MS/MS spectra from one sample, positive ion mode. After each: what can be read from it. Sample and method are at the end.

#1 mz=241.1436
71.050 (23, C4H7O+), 83.050 (13, C5H7O+), 93.070 (14, C7H9+), 95.049 (39, C6H7O+), 95.086 (17, C7H11+), 97.065 (28, C6H9O+), 99.044 (100, C5H7O2+), 99.081 (13, C6H11O+), 101.060 (19, C5H9O2+), 107.086 (13, C8H11+), 109.065 (24, C7H9O+), 111.081 (36, C7H11O+), 121.065 (14, C8H9O+), 121.101 (13, C9H13+), 123.080 (38, C8H11O+), 125.060 (16, C7H9O2+), 127.075 (18, C7H11O2+), 135.081 (35, C9H11O+), 137.096 (19, C9H13O+), 141.092 (23, C8H13O2+), 145.102 (13, C11H13+), 153.092 (16, C9H13O2+), 155.107 (20, C9H15O2+), 163.076 (26, C10H11O2+), 163.112 (27, C11H15O+), 165.091 (26, C10H13O2+), 177.055 (13), 177.091 (31, C11H13O2+), 181.086 (46, C10H13O3+), 181.123 (16, C11H17O2+), 195.102 (26, C11H15O3+), 205.086 (30), 205.123 (26, C13H17O2+), 223.098 (20), 223.133 (52, C13H19O3+), 241.145 (15, C13H21O4+ precursor)
Interpretation: Ion formula C13H21O4+; adduct and structure open. Confidence 0.99. Elutes at 2.3 min.
Candidates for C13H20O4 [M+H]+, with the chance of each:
  tridecane-2,5,8,11-tetrone, CCC(=O)CCC(=O)CCC(=O)CCC(C)=O, p=10%
  tridecane-2,5,8,12-tetrone, CC(=O)CCCC(=O)CCC(=O)CCC(C)=O, p=6%
  tridecane-2,5,9,12-tetrone, CC(=O)CCC(=O)CCCC(=O)CCC(C)=O, p=6%
  not listed, p=78%

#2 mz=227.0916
55.018 (6, C3H3O+), 73.029 (40, C3H5O2+), 81.070 (2), 83.049 (2), 93.070 (4), 95.049 (5, C6H7O+), 95.086 (2), 99.044 (2), 107.086 (2), 109.065 (3), 109.101 (2), 121.065 (3), 121.101 (2), 123.044 (12, C7H7O2+), 123.080 (2), 125.096 (3), 139.076 (2), 140.047 (52, C7H8O3+•), 145.101 (2), 149.060 (3), 149.096 (3), 151.076 (2), 151.112 (2), 153.055 (2), 155.070 (90, C8H11O3+), 163.112 (1), 167.071 (12, C9H11O3+), 167.107 (2), 171.065 (3), 177.055 (3), 179.071 (3), 181.050 (100, C9H9O4+), 191.107 (2), 209.081 (26, C11H13O4+), 209.154 (2), 227.092 (20, C11H15O5+ precursor)
Interpretation: Likely formula C11H14O5 ([M+H]+, ion C11H15O5+). Class: Organooxygen compounds. Confidence 0.97. Elutes at 2.3 min.
Candidates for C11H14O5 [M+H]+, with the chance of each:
  COc1cc(C(=O)CCO)cc(OC)c1O, p=40%
  not listed, p=60%

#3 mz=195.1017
69.034 (8, C4H5O+), 79.055 (7, C6H7+), 81.070 (5, C6H9+), 89.060 (5), 91.054 (8, C7H7+), 93.070 (15, C7H9+), 95.049 (5, C6H7O+), 95.086 (5, C7H11+), 97.065 (5, C6H9O+), 99.044 (10, C5H7O2+), 105.070 (10, C8H9+), 107.049 (100, C7H7O+), 107.086 (15, C8H11+), 109.065 (7, C7H9O+), 117.070 (5, C9H9+), 121.065 (11, C8H9O+), 121.101 (7, C9H13+), 125.060 (8, C7H9O2+), 125.096 (6, C8H13O+), 131.086 (11, C10H11+), 135.081 (59, C9H11O+), 137.060 (5, C8H9O2+), 137.097 (5, C9H13O+), 138.066 (6), 149.096 (22, C10H13O+), 153.092 (7, C9H13O2+), 154.063 (7), 159.081 (9, C11H11O+), 159.117 (5), 163.039 (6), 163.076 (60, C10H11O2+), 167.071 (57, C9H11O3+), 167.107 (5, C10H15O2+), 177.092 (15, C11H13O2+), 180.078 (7), 195.102 (76, C11H15O3+ precursor)
Interpretation: Ion formula C11H15O3+; adduct and structure open. Confidence 1.00. Elutes at 2.2 min.

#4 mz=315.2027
60.056 (5), 67.032 (4), 70.066 (11, C4H8N+), 81.070 (4, C6H9+), 85.060 (4), 95.049 (7, C6H7O+), 95.086 (5, C7H11+), 96.019 (6, C3H2N3O+), 99.043 (4, C5H7O2+), 109.065 (11, C7H9O+), 116.071 (7, C5H10NO2+), 127.076 (6, C7H11O2+), 141.091 (29, C8H13O2+), 149.060 (33, C9H9O2+), 153.018 (11, C7H5O4+), 155.107 (7, C9H15O2+), 158.093 (14, C6H12N3O2+), 175.119 (15, C6H15N4O2+), 177.091 (5, C11H13O2+), 212.165 (100, C12H22NO2+), 298.178 (5), 315.204 (76, C14H27N4O4+ precursor)
Interpretation: Likely formula C14H26N4O4 ([M+H]+, ion C14H27N4O4+). Class: Carboxylic acids and derivatives. Confidence 0.71. Elutes at 2.2 min.

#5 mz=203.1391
55.055 (11, C4H7+), 60.045 (15, C2H6NO+), 61.040 (49), 67.034 (4), 67.054 (7, C5H7+), 69.070 (7, C5H9+), 71.086 (45, C5H11+), 79.055 (11, C6H7+), 81.070 (11, C6H9+), 83.050 (14, C5H7O+), 83.086 (6, C6H11+), 85.040 (22, C3H5N2O+), 87.055 (36, C3H7N2O+), 89.035 (31, C2H5N2O2+), 93.070 (7, C7H9+), 97.065 (5, C6H9O+), 99.081 (17, C6H11O+), 100.111 (7, C6H14N+), 107.086 (14, C8H11+), 114.128 (57, C7H16N+), 124.112 (5, C8H14N+), 125.060 (6, C7H9O2+), 125.096 (17, C8H13O+), 125.830 (6), 139.075 (6, C8H11O2+), 142.123 (76, C8H16NO+), 143.107 (12, C8H15O2+), 165.866 (5), 168.102 (10, C9H14NO2+), 173.060 (7), 203.139 (100, C9H19N2O3+ precursor)
Interpretation: Ion formula C9H19N2O3+; adduct and structure open. Confidence 1.00. Elutes at 2.2 min.

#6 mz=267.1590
81.070 (14, C6H9+), 85.065 (17, C5H9O+), 93.070 (14, C7H9+), 95.049 (13, C6H7O+), 95.086 (13, C7H11+), 97.065 (12, C6H9O+), 99.044 (42, C5H7O2+), 101.060 (22, C5H9O2+), 105.070 (13, C8H9+), 107.086 (11, C8H11+), 109.065 (17, C7H9O+), 111.081 (22, C7H11O+), 121.101 (22, C9H13+), 123.081 (22, C8H11O+), 125.060 (26, C7H9O2+), 135.080 (13, C9H11O+), 139.075 (13, C8H11O2+), 139.112 (14, C9H15O+), 141.091 (18, C8H13O2+), 145.101 (14, C11H13+), 149.096 (24, C10H13O+), 163.112 (10, C11H15O+), 165.092 (11), 167.107 (30, C10H15O2+), 173.097 (10, C12H13O+), 189.091 (10, C12H13O2+), 189.127 (32, C13H17O+), 191.107 (32, C12H15O2+), 203.144 (11, C14H19O+), 207.101 (21, C12H15O3+), 207.138 (17, C13H19O2+), 209.117 (100, C12H17O3+), 231.102 (10), 231.138 (24, C15H19O2+), 249.148 (64, C15H21O3+), 267.157 (81, C15H23O4+ precursor)
Interpretation: Ion formula C15H23O4+; adduct and structure open. Confidence 1.00. Elutes at 2.2 min.

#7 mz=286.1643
77.919 (6), 77.923 (4), 80.930 (3), 109.065 (4), 128.071 (4, C6H10NO2+), 144.066 (14, C6H10NO3+), 172.061 (100, C7H10NO4+), 181.030 (3), 240.160 (11, C13H22NO3+)
Interpretation: Likely formula C14H23NO5 ([M+H]+, ion C14H24NO5+). Class: Carboxylic acids and derivatives. Confidence 0.94. Elutes at 2.3 min.

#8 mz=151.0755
55.018 (1), 55.055 (1), 67.055 (9, C5H7+), 79.054 (6, C6H7+), 81.070 (7, C6H9+), 91.054 (3), 93.070 (6, C7H9+), 95.013 (2), 95.049 (4), 95.086 (26, C7H11+), 100.025 (1), 105.070 (15, C8H9+), 107.086 (2), 109.065 (5, C7H9O+), 109.101 (4), 123.081 (100, C8H11O+), 128.019 (1), 133.065 (4, C9H9O+), 133.101 (1), 141.091 (3), 151.076 (11, C9H11O2+ precursor)
Interpretation: Ion formula C9H11O2+; adduct and structure open. Confidence 1.00. Elutes at 2.3 min.

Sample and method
Source: Homo sapiens
Instrument: Q Exactive
This injection: material: skin swab
Project: Pharm vs Control Skin study
